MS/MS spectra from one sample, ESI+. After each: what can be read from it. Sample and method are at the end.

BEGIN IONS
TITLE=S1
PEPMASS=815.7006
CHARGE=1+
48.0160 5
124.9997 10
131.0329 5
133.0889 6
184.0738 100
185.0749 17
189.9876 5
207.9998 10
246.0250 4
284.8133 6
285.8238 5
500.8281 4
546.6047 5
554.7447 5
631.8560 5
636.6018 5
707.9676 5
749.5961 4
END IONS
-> Lipid: SM 42:1;O2 (C47H95N2O6P, [M+H]+). Only the total of carbons and double bonds is known. tR 497 s.
Peak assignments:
207.9998: C5H7NO6P+
184.0738: C5H15NO4P+

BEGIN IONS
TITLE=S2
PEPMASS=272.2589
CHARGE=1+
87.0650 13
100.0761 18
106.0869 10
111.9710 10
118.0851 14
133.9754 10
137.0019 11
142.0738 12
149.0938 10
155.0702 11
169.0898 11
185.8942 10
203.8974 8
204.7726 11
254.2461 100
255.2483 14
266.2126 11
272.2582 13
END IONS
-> Composition C16H34NO2+; not identified further. (p = 0.97). tR 321 s.
Peak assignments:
272.2582: C16H34NO2+ precursor
254.2461: C16H32NO+ loss of H2O
118.0851: C5H12NO2+
106.0869: C4H12NO2+
100.0761: C5H10NO+

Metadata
Source: Homo sapiens
Mass spectrometer: maXis
Sample: material: breast milk; method: RPLC positive mode, maXis impact HD
Dataset: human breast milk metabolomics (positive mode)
